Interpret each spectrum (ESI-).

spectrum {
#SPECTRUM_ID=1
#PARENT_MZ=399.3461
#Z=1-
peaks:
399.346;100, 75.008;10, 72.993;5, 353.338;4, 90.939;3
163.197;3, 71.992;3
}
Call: Composition C24H47O4-; not identified further. Eluted at 3.4 min. Collision energy 35.
Peaks: 399.346 = C24H47O4- (precursor); 353.338 = C23H45O2- (loss of CH2O2); 75.008 = C2H3O3-; 72.993 = C2HO3-

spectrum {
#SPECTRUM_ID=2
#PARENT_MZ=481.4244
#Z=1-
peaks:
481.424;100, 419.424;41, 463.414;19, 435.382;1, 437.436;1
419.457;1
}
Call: Ion C30H57O4-, likely [M-H]- of C30H58O4; structure open. Eluted at 3.5 min. Collision energy 35.
Peaks: 481.424 = C30H57O4- (precursor); 463.414 = C30H55O3- (loss of H2O); 419.424 = C29H55O- (loss of CH2O3)

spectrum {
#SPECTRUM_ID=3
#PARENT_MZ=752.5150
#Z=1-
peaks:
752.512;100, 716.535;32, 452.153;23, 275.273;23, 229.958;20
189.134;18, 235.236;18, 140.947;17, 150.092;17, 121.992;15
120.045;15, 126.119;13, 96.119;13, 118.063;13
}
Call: Not annotated. Eluted at 3.9 min. Collision energy 35.

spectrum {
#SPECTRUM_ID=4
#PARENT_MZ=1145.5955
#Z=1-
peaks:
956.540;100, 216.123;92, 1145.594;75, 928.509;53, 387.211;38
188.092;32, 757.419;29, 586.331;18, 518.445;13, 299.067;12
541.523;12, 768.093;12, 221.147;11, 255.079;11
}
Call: Ion C54H90ClN6O18-, likely [M+Cl]- of C54H90N6O18; structure open. Eluted at 3.3 min. Collision energy 35.
Possible structures for C54H90N6O18 [M+Cl]- (probability): 34% valinomycin, CC1OC(=O)C(C(C)C)N=C(O)C(C(C)C)OC(=O)C(C(C)C)N=C(O)C(C)OC(=O)C(C(C)C)N=C(O)C(C(C)C)OC(=O)C(C(C)C)N=C(O)C(C)OC(=O)C(C(C)C)N=C(O)C(C(C)C)OC(=O)C(C(C)C)N=C1O; 9% CC1NC(=O)C(C(C)C)OC(=O)C(C(C)C)NC(=O)C(C(C)C)OC(=O)C(C)NC(=O)C(C(C)C)OC(=O)C(C(C)C)NC(=O)C(C(C)C)OC(=O)C(C)NC(=O)C(C(C)C)OC(=O)C(C(C)C)NC(=O)C(C(C)C)OC1=O (in silico); 8% CC1OC(=O)C(C(C)C)NC(=O)C(C(C)C)NC(=O)C(C(C)C)OC(=O)C(C)OC(=O)C(C(C)C)NC(=O)C(C(C)C)OC(=O)C(C(C)C)NC(=O)C(C)OC(=O)C(C(C)C)NC(=O)C(C(C)C)OC(=O)C(C(C)C)NC1=O; 49% not listed

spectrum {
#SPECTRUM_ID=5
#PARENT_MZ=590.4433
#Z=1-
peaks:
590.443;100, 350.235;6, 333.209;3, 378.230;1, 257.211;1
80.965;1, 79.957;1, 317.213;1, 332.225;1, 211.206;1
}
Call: Ion C32H64NO6S-, likely [M-H]- of C32H65NO6S; structure open. Eluted at 3.6 min. Collision energy 35.
Peaks: 590.443 = C32H64NO6S- (precursor); 378.230 = C18H36NO5S-; 350.235 = C17H36NO4S-; 333.209 = C17H33O4S-; 332.225 = C17H34NO3S-; 257.211 = C15H29O3-; 211.206 = C14H27O-; 80.965 = HO3S-
Possible structures for C32H65NO6S [M-H]- (probability): 44% CC(C)CCCCCCCCCCCC(O)C(CS(=O)(=O)O)NC(=O)C(O)CCCCCCCCCCC(C)C; 23% CCCCCCCCCCCCCCC(O)C(CS(=O)(=O)O)NC(=O)C(O)CCCCCCCCCCCCC; 33% not listed

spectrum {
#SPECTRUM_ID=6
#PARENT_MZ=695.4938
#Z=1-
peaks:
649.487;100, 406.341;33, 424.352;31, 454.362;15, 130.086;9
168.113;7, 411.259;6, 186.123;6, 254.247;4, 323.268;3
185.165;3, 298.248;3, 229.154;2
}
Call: Composition C37H67N4O8-; not identified further. Eluted at 3.4 min. Collision energy 35.
Peaks: 649.487 = C36H65N4O6- (loss of CH2O2); 454.362 = C25H48N3O4-; 424.352 = C24H46N3O3-; 411.259 = C20H35N4O5-; 406.341 = C24H44N3O2-; 186.123 = C8H16N3O2-; 168.113 = C8H14N3O-; 130.086 = C6H12NO2-

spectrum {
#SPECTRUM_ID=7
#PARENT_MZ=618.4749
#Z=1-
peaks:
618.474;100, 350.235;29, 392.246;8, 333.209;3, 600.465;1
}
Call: Composition C34H68NO6S-; not identified further. Eluted at 3.9 min. Collision energy 35.
Peaks: 618.474 = C34H68NO6S- (precursor); 392.246 = C19H38NO5S-; 350.235 = C17H36NO4S-

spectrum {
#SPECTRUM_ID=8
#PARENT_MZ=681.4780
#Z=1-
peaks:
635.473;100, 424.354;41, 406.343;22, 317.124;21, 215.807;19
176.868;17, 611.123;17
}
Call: Composition C36H65N4O8-; not identified further. Eluted at 3.3 min. Collision energy 35.
Peaks: 635.473 = C35H63N4O6- (loss of CH2O2); 406.343 = C24H44N3O2-

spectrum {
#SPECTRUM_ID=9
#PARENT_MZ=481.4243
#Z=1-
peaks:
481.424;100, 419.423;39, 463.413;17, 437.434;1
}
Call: Composition C30H57O4-; not identified further. Eluted at 3.3 min. Collision energy 35.
Peaks: 481.424 = C30H57O4- (precursor); 463.413 = C30H55O3- (loss of H2O); 419.423 = C29H55O- (loss of CH2O3)

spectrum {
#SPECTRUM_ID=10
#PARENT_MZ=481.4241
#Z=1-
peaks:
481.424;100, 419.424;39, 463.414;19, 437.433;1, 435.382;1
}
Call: Ion C30H57O4-, likely [M-H]- of C30H58O4; structure open. Eluted at 3.4 min. Collision energy 35.
Peaks: 481.424 = C30H57O4- (precursor); 463.414 = C30H55O3- (loss of H2O); 419.424 = C29H55O- (loss of CH2O3)

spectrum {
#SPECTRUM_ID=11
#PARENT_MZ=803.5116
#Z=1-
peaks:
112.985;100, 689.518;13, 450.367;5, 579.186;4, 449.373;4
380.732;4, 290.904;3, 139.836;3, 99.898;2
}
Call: No confident match or formula. Eluted at 3.5 min. Collision energy 35.

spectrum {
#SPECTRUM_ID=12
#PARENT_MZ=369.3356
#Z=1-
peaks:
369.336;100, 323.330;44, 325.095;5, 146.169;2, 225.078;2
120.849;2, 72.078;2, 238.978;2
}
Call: Composition C23H45O3-; not identified further. Eluted at 3.8 min. Collision energy 35.
Peaks: 369.336 = C23H45O3- (precursor); 323.330 = C22H43O- (loss of CH2O2)

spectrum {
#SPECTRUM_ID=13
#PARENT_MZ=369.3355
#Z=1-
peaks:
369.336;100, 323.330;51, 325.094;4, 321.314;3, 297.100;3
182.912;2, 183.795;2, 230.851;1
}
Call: Composition C23H45O3-; not identified further. Eluted at 3.7 min. Collision energy 35.
Peaks: 369.336 = C23H45O3- (precursor); 323.330 = C22H43O- (loss of CH2O2); 321.314 = C22H41O- (loss of CH4O2)

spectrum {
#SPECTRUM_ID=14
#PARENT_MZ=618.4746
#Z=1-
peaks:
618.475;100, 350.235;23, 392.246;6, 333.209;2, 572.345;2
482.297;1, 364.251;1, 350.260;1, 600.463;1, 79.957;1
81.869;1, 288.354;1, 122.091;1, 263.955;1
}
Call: Composition C34H68NO6S-; not identified further. Eluted at 4.0 min. Collision energy 35.
Peaks: 618.475 = C34H68NO6S- (precursor); 600.463 = C34H66NO5S- (loss of H2O); 392.246 = C19H38NO5S-; 364.251 = C18H38NO4S-; 350.235 = C17H36NO4S-

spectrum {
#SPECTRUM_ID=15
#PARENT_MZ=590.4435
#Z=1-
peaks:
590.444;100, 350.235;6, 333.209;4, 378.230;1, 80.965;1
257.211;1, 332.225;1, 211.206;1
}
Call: Ion C32H64NO6S-, likely [M-H]- of C32H65NO6S; structure open. Eluted at 3.5 min. Collision energy 35.
Peaks: 590.444 = C32H64NO6S- (precursor); 378.230 = C18H36NO5S-; 350.235 = C17H36NO4S-; 333.209 = C17H33O4S-; 332.225 = C17H34NO3S-; 257.211 = C15H29O3-; 211.206 = C14H27O-; 80.965 = HO3S-
Possible structures for C32H65NO6S [M-H]- (probability): 44% CC(C)CCCCCCCCCCCC(O)C(CS(=O)(=O)O)NC(=O)C(O)CCCCCCCCCCC(C)C; 23% CCCCCCCCCCCCCCC(O)C(CS(=O)(=O)O)NC(=O)C(O)CCCCCCCCCCCCC; 33% not listed

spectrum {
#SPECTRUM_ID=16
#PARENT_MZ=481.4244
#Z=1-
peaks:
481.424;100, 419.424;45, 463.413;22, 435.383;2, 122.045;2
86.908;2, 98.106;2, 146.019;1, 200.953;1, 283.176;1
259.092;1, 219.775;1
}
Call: Ion C30H57O4-, likely [M-H]- of C30H58O4; structure open. Eluted at 3.5 min. Collision energy 35.
Peaks: 481.424 = C30H57O4- (precursor); 463.413 = C30H55O3- (loss of H2O); 435.383 = C28H51O3- (loss of C2H6O); 419.424 = C29H55O- (loss of CH2O3)

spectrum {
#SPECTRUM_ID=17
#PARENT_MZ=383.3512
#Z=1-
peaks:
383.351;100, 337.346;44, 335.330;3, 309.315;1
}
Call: Composition C24H47O3-; not identified further. Eluted at 3.9 min. Collision energy 35.
Peaks: 383.351 = C24H47O3- (precursor); 337.346 = C23H45O- (loss of CH2O2); 335.330 = C23H43O- (loss of CH4O2)

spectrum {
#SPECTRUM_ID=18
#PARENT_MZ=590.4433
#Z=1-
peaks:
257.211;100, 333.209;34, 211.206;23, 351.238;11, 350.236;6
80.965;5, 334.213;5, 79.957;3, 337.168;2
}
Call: Ion C32H64NO6S-, likely [M-H]- of C32H65NO6S; structure open. Eluted at 3.6 min. Collision energy 35.
Peaks: 350.236 = C17H36NO4S-; 333.209 = C17H33O4S-; 257.211 = C15H29O3-; 211.206 = C14H27O-; 80.965 = HO3S-
Possible structures for C32H65NO6S [M-H]- (probability): 46% CC(C)CCCCCCCCCCCC(O)C(CS(=O)(=O)O)NC(=O)C(O)CCCCCCCCCCC(C)C; 22% CCCCCCCCCCCCCCC(O)C(CS(=O)(=O)O)NC(=O)C(O)CCCCCCCCCCCCC; 32% not listed

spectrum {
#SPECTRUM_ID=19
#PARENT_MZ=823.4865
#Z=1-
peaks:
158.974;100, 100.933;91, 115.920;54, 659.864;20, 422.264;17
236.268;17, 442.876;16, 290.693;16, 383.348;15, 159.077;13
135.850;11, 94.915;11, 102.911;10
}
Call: No annotation. Eluted at 4.0 min. Collision energy 35.

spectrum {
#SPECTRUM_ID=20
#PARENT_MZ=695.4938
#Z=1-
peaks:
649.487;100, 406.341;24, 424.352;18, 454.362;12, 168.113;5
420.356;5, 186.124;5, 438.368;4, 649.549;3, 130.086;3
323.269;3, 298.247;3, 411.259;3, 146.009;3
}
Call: Composition C37H67N4O8-; not identified further. Eluted at 3.4 min. Collision energy 35.
Peaks: 649.487 = C36H65N4O6- (loss of CH2O2); 454.362 = C25H48N3O4-; 424.352 = C24H46N3O3-; 420.356 = C25H46N3O2-; 406.341 = C24H44N3O2-; 186.124 = C8H16N3O2-; 168.113 = C8H14N3O-

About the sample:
Species: Homo sapiens
MS platform: Obitrap ID-X Tribrid
Run details: time: 219 days post-mortem; decomposition stage: Skeletonised; clinical group: deceased body donor; method: HILIC, negative ESI, metabolomics; material: tibial bone
Title: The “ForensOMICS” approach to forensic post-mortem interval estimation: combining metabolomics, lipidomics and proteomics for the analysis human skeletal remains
